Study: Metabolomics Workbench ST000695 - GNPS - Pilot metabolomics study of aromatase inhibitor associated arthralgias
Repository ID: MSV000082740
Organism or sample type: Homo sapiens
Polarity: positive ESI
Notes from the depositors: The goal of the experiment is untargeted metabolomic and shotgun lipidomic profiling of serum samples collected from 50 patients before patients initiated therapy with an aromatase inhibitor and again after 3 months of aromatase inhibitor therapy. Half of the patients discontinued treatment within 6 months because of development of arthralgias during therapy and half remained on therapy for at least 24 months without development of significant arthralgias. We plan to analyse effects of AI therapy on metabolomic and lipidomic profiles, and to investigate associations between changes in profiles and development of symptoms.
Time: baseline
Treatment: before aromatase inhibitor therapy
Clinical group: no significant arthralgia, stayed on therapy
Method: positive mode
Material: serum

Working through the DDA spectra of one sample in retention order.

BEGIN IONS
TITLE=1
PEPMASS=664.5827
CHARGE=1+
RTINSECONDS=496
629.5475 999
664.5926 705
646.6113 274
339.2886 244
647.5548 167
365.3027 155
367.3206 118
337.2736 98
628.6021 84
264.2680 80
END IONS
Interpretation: Tentative composition C41H78NO5+.
Peak assignments: m/z 264.2680 C18H34N+; m/z 337.2736 C21H37O3+; m/z 339.2886 C21H39O3+; m/z 367.3206 C23H43O3+; m/z 629.5475 C41H73O4+ (loss of H2O + NH3); m/z 664.5926 C41H78NO5+ (precursor)

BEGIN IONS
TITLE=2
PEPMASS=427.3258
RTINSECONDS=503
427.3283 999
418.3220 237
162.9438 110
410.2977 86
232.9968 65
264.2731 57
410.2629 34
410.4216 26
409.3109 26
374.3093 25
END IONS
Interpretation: No confident match or formula.

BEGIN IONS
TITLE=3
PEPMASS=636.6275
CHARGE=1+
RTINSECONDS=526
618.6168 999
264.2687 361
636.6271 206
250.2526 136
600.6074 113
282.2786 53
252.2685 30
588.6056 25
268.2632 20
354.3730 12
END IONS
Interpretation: Lipid: Cer 41:1;O2 (C41H81NO3, [M+H]+).
Peak assignments: m/z 250.2526 C17H32N+; m/z 264.2687 C18H34N+; m/z 282.2786 C18H36NO+; m/z 600.6074 C41H78NO+ (loss of 2 H2O); m/z 618.6168 C41H80NO2+ (loss of H2O); m/z 636.6271 C41H82NO3+ (precursor)

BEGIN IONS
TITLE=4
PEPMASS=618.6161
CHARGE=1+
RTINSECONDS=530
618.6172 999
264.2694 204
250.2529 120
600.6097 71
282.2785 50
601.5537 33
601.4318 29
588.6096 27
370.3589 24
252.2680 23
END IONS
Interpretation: ceramide; Cer 41:1;O2; C41H81NO3; [M+H-H2O]+.
Peak assignments: m/z 250.2529 C17H32N+; m/z 252.2680 C17H34N+; m/z 264.2694 C18H34N+; m/z 282.2785 C18H36NO+; m/z 588.6096 C40H78NO+ (loss of CH2O); m/z 600.6097 C41H78NO+ (loss of H2O); m/z 618.6172 C41H80NO2+ (precursor)

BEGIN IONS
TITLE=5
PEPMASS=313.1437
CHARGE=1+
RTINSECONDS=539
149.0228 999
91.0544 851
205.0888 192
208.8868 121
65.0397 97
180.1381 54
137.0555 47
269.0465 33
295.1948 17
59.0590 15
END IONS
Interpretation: [M+H]+ of C19H20O4: Benzyl butyl phthalate, CCCCOC(=O)c1ccccc1C(=O)OCc1ccccc1, or an isomer much like it. Class: Benzene and substituted derivatives.
Structure candidates for C19H20O4 [M+H]+, most likely first: Benzyl butyl phthalate, CCCCOC(=O)c1ccccc1C(=O)OCc1ccccc1, p=41%; not listed, p=59%
Peak assignments: m/z 65.0397 C5H5+; m/z 91.0544 C7H7+; m/z 149.0228 C8H5O3+

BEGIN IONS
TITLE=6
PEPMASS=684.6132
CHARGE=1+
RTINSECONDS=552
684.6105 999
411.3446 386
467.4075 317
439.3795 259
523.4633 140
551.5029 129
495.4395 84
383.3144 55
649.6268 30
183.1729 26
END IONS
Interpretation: Ion formula C41H82NO6+; adduct and structure open. Class: Glycerolipids.
Peak assignments: m/z 383.3144 C23H43O4+; m/z 411.3446 C25H47O4+; m/z 439.3795 C27H51O4+; m/z 467.4075 C29H55O4+; m/z 495.4395 C31H59O4+; m/z 551.5029 C35H67O4+; m/z 684.6105 C41H82NO6+ (precursor)

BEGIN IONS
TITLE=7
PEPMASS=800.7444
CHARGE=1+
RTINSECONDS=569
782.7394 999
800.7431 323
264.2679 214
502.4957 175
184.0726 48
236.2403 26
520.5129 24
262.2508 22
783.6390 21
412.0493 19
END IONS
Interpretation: Ion C52H98NO4+, likely [M+H]+ of C52H97NO4; structure open.
Structure candidates for C52H97NO4 [M+H]+, most likely first: CCCCCC=CCC=CCCCCCCCC(=O)OCC(NC(=O)CCCCCCCCCCCCCCC)C(O)C=CCCCCCCCCCCCCC (in silico), p=18%; not listed, p=82%
Peak assignments: m/z 264.2679 C18H34N+; m/z 502.4957 C34H64NO+; m/z 782.7394 C52H96NO3+ (loss of H2O); m/z 800.7431 C52H98NO4+ (precursor)

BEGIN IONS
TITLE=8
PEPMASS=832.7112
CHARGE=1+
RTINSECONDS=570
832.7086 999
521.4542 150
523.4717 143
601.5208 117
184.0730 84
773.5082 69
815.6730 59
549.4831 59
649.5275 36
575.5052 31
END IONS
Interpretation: ether phosphatidylcholine; PC O-40:0; C48H98NO7P; [M+H]+. Sum composition; the individual chains are not resolved.
Peak assignments: m/z 184.0730 C5H15NO4P+; m/z 523.4717 C33H63O4+; m/z 832.7086 C48H99NO7P+ (precursor)

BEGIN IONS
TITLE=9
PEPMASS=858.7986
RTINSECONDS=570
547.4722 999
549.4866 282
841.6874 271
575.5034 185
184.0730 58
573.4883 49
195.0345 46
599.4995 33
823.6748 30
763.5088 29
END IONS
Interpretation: Unknown.

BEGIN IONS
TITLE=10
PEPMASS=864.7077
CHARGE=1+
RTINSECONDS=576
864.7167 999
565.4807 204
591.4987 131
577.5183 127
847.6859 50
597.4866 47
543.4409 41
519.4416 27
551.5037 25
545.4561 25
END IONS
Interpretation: Tentative composition C55H94NO6+.
Peak assignments: m/z 519.4416 C33H59O4+; m/z 543.4409 C35H59O4+; m/z 545.4561 C35H61O4+; m/z 551.5037 C35H67O4+; m/z 565.4807 C35H65O5+; m/z 577.5183 C37H69O4+; m/z 591.4987 C37H67O5+; m/z 597.4866 C39H65O4+; m/z 847.6859 C55H91O6+ (loss of NH3); m/z 864.7167 C55H94NO6+ (precursor)

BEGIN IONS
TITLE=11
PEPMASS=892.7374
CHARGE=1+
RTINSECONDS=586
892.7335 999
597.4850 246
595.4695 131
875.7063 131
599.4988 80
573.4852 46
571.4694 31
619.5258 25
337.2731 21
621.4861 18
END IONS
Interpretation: Ion formula C57H98NO6+; adduct and structure open. Class: Glycerolipids.
Peak assignments: m/z 337.2731 C21H37O3+; m/z 571.4694 C37H63O4+; m/z 573.4852 C37H65O4+; m/z 595.4695 C39H63O4+; m/z 597.4850 C39H65O4+; m/z 621.4861 C41H65O4+; m/z 892.7335 C57H98NO6+ (precursor)

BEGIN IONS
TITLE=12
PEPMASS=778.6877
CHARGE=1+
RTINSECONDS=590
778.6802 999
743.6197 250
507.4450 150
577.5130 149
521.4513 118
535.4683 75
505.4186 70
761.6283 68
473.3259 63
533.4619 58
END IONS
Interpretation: The ion is best explained as C48H92NO6+.
Peak assignments: m/z 507.4450 C32H59O4+

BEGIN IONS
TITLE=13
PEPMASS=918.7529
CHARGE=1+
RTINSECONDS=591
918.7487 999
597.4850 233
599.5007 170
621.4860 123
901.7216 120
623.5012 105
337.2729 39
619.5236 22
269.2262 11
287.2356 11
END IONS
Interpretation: Ion formula C59H100NO6+; adduct and structure open. Class: Glycerolipids.
Peak assignments: m/z 269.2262 C20H29+; m/z 287.2356 C20H31O+; m/z 337.2729 C21H37O3+; m/z 597.4850 C39H65O4+; m/z 599.5007 C39H67O4+; m/z 621.4860 C41H65O4+; m/z 623.5012 C41H67O4+; m/z 918.7487 C59H100NO6+ (precursor)

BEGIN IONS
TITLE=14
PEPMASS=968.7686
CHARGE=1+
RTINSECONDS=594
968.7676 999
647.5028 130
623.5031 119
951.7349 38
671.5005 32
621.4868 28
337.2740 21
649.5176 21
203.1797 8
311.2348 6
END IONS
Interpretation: Ion formula C63H102NO6+; adduct and structure open. Class: Glycerolipids.
Peak assignments: m/z 203.1797 C15H23+; m/z 337.2740 C21H37O3+; m/z 621.4868 C41H65O4+; m/z 623.5031 C41H67O4+; m/z 647.5028 C43H67O4+; m/z 649.5176 C43H69O4+; m/z 671.5005 C45H67O4+; m/z 968.7676 C63H102NO6+ (precursor)

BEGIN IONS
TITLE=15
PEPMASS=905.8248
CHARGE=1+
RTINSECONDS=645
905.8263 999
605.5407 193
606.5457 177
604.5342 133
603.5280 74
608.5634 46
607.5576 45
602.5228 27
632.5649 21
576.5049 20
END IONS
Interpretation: Tentative composition C56H109N2O6+. Another ion of the same compound would help confirm this.
Peak assignments: m/z 603.5280 C34H71N2O6+; m/z 604.5342 C38H70NO4+; m/z 605.5407 C38H71NO4+•; m/z 606.5457 C38H72NO4+; m/z 608.5634 C38H74NO4+; m/z 632.5649 C40H74NO4+; m/z 905.8263 C56H109N2O6+ (precursor)

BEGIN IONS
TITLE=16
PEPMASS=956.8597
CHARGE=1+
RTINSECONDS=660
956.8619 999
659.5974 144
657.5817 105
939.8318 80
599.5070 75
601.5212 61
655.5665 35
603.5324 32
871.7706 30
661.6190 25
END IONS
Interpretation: Ion formula C61H114NO6+; adduct and structure open. Class: Glycerolipids.
Peak assignments: m/z 599.5070 C39H67O4+; m/z 601.5212 C39H69O4+; m/z 603.5324 C39H71O4+; m/z 655.5665 C43H75O4+; m/z 657.5817 C43H77O4+; m/z 659.5974 C43H79O4+; m/z 661.6190 C43H81O4+; m/z 871.7706 C56H103O6+ (loss of C5H11N); m/z 956.8619 C61H114NO6+ (precursor)

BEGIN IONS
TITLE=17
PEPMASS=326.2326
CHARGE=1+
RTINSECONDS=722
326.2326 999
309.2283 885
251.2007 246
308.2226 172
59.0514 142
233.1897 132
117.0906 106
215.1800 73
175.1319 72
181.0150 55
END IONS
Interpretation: Ion formula C18H32NO4+; adduct and structure open.
Peak assignments: m/z 117.0906 C6H13O2+; m/z 175.1319 C9H19O3+; m/z 215.1800 C16H23+; m/z 233.1897 C16H25O+ (loss of C2H7NO3); m/z 251.2007 C16H27O2+ (loss of C2H5NO2); m/z 308.2226 C18H30NO3+ (loss of H2O); m/z 309.2283 C18H31NO3+•; m/z 326.2326 C18H32NO4+ (precursor)

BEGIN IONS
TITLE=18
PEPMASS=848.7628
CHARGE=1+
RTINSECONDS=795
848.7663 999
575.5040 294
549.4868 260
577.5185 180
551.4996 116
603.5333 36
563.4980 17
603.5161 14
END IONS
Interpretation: Tentative composition C53H102NO6+.
Peak assignments: m/z 549.4868 C35H65O4+; m/z 575.5040 C37H67O4+; m/z 577.5185 C37H69O4+; m/z 603.5333 C39H71O4+; m/z 848.7663 C53H102NO6+ (precursor)
